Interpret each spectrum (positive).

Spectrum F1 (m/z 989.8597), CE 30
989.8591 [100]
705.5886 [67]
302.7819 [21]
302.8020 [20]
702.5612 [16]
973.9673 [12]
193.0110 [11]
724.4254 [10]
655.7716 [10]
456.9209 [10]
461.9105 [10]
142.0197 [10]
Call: Unknown. It comes off at 17.3 min.

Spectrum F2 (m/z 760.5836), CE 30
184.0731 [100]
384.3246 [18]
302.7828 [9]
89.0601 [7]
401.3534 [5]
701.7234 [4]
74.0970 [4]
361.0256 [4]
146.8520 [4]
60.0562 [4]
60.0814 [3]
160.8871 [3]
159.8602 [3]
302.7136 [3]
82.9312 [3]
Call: Fragment formulas: 184.0731 C5H15NO4P+, 74.0970 C4H12N+. Fragments are those of a phosphatidylcholine. Mass fits PC 34:1, C42H82NO8P, as [M+H]+. It comes off at 17.3 min.

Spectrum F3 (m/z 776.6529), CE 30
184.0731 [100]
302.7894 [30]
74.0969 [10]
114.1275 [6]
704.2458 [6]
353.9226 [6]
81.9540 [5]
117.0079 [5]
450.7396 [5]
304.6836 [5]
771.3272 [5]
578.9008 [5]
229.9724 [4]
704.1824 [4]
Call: Main product ions: 184.0731 C5H15NO4P+, 114.1275 C7H16N+, 74.0969 C4H12N+. Lipid: PC O-36:0 (C44H90NO7P, [M+H]+). It comes off at 17.3 min.

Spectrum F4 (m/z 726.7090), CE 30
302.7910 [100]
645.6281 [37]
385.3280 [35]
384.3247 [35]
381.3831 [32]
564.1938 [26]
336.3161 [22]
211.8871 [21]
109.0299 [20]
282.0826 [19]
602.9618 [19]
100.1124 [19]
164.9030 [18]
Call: No confident match or formula. It comes off at 17.4 min.

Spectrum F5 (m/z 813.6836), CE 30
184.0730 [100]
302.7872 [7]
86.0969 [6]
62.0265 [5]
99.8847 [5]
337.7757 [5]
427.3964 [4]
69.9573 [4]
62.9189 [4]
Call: Fragment formulas: 184.0730 C5H15NO4P+, 86.0969 C5H12N+. Fragments are those of a sphingomyelin. Mass fits SM 42:2;O2, C47H93N2O6P, as [M+H]+. It comes off at 17.4 min.

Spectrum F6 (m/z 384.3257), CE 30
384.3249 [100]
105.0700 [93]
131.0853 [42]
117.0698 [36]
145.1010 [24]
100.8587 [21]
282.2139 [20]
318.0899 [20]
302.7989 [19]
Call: Fragment formulas: 145.1010 C11H13+, 131.0853 C10H11+, 117.0698 C9H9+, 105.0700 C8H9+. Ion formula C26H42NO+; adduct and structure open. It comes off at 17.4 min.

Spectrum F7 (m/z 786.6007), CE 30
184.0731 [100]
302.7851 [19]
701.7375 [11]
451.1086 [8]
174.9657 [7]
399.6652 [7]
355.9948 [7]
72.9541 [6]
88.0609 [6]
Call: Level 3: PC 36:2 | C44H84NO8P | [M+H]+. It comes off at 17.4 min.

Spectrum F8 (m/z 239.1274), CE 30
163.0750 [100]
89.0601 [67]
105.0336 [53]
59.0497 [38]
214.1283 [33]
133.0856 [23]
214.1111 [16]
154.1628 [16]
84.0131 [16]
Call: Fragments: 163.0750 C10H11O2+, 89.0601 C4H9O2+. Ion C13H19O4+, likely [M+H]+ of C13H18O4; structure open. It comes off at 17.4 min.
Structure candidates for C13H18O4 [M+H]+, most likely first: 2-[2-(2-methoxyethoxy)ethoxy]-1-phenylethanone, COCCOCCOCC(=O)c1ccccc1, p=0.14; 1-(2-hydroxypropoxy)propan-2-yl benzoate, CC(O)COCC(C)OC(=O)c1ccccc1, p=0.09; something else, p=0.77

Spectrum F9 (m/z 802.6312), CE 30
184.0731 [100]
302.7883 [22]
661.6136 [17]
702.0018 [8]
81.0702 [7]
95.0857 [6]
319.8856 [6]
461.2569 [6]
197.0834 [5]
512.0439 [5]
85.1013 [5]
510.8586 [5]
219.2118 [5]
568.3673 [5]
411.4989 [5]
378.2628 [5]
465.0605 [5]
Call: Main product ions: 661.6136 C43H81O4+, 184.0731 C5H15NO4P+. Ion formula C45H89NO8P+; adduct and structure open. It comes off at 17.4 min.

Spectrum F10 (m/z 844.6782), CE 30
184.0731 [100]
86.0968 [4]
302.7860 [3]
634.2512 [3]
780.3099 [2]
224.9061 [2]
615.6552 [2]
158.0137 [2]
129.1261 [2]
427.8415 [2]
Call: Lipid: PC 40:1 (C48H94NO8P, [M+H]+). Only the total of carbons and double bonds is known. It comes off at 17.5 min.

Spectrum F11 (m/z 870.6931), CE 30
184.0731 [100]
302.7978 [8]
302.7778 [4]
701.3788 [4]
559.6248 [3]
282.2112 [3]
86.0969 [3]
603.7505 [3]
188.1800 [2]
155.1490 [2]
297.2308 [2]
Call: phosphatidylcholine; PC 42:2; C50H96NO8P; [M+H]+. It comes off at 17.5 min.

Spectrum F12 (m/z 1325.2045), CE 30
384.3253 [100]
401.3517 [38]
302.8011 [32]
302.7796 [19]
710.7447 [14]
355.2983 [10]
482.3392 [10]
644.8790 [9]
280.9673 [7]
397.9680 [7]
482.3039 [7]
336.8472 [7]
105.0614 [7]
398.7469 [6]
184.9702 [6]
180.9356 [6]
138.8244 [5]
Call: No confident match or formula. It comes off at 17.5 min.

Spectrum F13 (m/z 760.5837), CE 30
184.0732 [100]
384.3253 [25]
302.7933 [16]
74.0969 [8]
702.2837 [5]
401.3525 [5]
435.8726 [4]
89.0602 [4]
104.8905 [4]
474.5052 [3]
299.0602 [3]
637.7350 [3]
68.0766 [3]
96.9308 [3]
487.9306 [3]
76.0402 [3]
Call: Assigned ions: 184.0732 C5H15NO4P+, 74.0969 C4H12N+. phosphatidylcholine; PC 34:1; C42H82NO8P; [M+H]+. It comes off at 17.5 min.

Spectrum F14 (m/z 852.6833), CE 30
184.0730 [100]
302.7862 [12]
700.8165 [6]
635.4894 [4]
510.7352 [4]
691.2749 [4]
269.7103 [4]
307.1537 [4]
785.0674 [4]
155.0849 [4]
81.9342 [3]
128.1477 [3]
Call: Lipid: PC O-42:4 (C50H94NO7P, [M+H]+). It comes off at 17.5 min.

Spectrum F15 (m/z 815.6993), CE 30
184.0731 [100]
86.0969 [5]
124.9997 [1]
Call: [M+H]+ of SM 42:1;O2, C47H95N2O6P. It comes off at 17.6 min.

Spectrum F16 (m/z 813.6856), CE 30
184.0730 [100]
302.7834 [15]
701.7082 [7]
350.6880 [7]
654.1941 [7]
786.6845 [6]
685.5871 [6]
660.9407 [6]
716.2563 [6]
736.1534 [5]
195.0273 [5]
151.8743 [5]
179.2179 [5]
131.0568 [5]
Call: SM 42:2;O2, C47H93N2O6P, [M+H]+; sphingomyelin by its class-specific fragments. It comes off at 17.6 min.

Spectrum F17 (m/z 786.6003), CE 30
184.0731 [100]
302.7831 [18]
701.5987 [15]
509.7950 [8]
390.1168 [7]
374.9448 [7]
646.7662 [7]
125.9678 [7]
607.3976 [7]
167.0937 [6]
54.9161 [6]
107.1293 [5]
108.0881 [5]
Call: phosphatidylcholine; PC 36:2; C44H84NO8P; [M+H]+. It comes off at 17.6 min.

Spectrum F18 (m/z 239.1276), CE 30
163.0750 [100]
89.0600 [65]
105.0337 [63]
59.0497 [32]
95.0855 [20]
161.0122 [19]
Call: Assigned ions: 163.0750 C10H11O2+, 105.0337 C7H5O+, 95.0855 C7H11+, 89.0600 C4H9O2+, 59.0497 C3H7O+. Ion C13H19O4+, likely [M+H]+ of C13H18O4; structure open. It comes off at 17.6 min.
Structure candidates for C13H18O4 [M+H]+, most likely first: 2-[2-(2-methoxyethoxy)ethoxy]-1-phenylethanone, COCCOCCOCC(=O)c1ccccc1, p=0.14; 1-(2-hydroxypropoxy)propan-2-yl benzoate, CC(O)COCC(C)OC(=O)c1ccccc1, p=0.09; something else, p=0.77

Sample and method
MS platform: Thermo Q Exactive HF-X Orbitrap
Study design: Hep3B liver cells expressing wild type or I148M mutant PNPLA3 were grown with or without oleic acid to study effects on the cellular lipidome. The design crosses genotype with oleic acid supplementation, with three biological replicates and technical injections each.
Run type: pooled QC
Method: data-dependent MS2, positive mode
Sample metadata: material: Hep3B Cells; chromatography: Reversed phase; Thermo Accucore C30 (150 x 2.1mm,2.6um)
Study: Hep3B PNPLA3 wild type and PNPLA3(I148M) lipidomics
